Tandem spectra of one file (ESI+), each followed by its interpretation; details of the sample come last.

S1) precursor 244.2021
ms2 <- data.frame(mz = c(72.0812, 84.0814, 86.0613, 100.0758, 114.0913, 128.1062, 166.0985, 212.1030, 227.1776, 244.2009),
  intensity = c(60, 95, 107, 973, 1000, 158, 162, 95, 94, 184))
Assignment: Ion formula C12H26N3O2+; adduct and structure open. (p = 0.99). Elutes at 0.4 min.
Assigned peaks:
  m/z 244.2009 precursor
  m/z 227.1776 C12H23N2O2+ (NH3 lost)
  m/z 128.1062 C7H14NO+ (C5H12N2O lost)
  m/z 114.0913 C6H12NO+ (C6H14N2O lost)
  m/z 100.0758 C5H10NO+ (C7H16N2O lost)
  m/z 86.0613 C4H8NO+ (C8H18N2O lost)
  m/z 84.0814 C5H10N+ (C7H16N2O2 lost)
  m/z 72.0812 C4H10N+ (C8H16N2O2 lost)

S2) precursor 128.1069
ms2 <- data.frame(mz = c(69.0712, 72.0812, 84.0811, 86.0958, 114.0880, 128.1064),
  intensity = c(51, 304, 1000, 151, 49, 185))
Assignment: Ion C7H14NO+, likely [M+H]+ of C7H13NO; structure open. (p = 0.94). Elutes at 0.2 min.
Candidates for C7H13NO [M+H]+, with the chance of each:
  1-(pyrrolidin-1-yl)propan-2-one, CC(=O)CN1CCCC1 22%
  Nortropine, OC1CC2CCC(C1)N2 4%
  something else 74%
Assigned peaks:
  m/z 128.1064 precursor
  m/z 86.0958 C5H12N+ (C2H2O lost)
  m/z 84.0811 C5H10N+ (C2H4O lost)
  m/z 72.0812 C4H10N+ (C3H4O lost)
  m/z 69.0712 C5H9+ (C2H5NO lost)

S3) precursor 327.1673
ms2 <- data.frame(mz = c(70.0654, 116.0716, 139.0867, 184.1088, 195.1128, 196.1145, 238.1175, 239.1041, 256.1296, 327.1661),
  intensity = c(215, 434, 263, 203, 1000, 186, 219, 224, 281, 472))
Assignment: Ion C14H23N4O5+, likely [M+H]+ of C14H22N4O5; structure open. (p = 0.91). Elutes at 0.7 min.
Candidates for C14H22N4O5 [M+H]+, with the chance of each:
  Pro-Asn-Pro, NC(=O)CC(NC(=O)C1CCCN1)C(=O)N1CCCC1C(=O)O 5%
  Asn-Pro-Pro, NC(=O)CC(N)C(=O)N1CCCC1C(=O)N1CCCC1C(=O)O 5%
  something else 90%
Assigned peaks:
  m/z 327.1661 precursor
  m/z 256.1296 C11H18N3O4+ (C3H5NO lost)
  m/z 239.1041 C11H15N2O4+ (C3H8N2O lost)
  m/z 238.1175 C11H16N3O3+ (C3H7NO2 lost)
  m/z 195.1128 C10H15N2O2+ (C4H8N2O3 lost)
  m/z 184.1088 C8H14N3O2+ (C6H9NO3 lost)
  m/z 139.0867 C7H11N2O+ (C7H12N2O4 lost)
  m/z 116.0716 C5H10NO2+
  m/z 70.0654 C4H8N+

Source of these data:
Species: Homo sapiens
MS platform: maXis
Study design: Untargeted LC-MS/MS of human fecal swab extracts to test swab collection and wash extraction for a feeding study. Samples are fecal swabs, run with extraction blanks and standard mixes.
Method: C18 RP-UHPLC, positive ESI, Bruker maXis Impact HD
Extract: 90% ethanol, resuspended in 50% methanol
Material: feces (swab extract)
Project: feeding study
Accession: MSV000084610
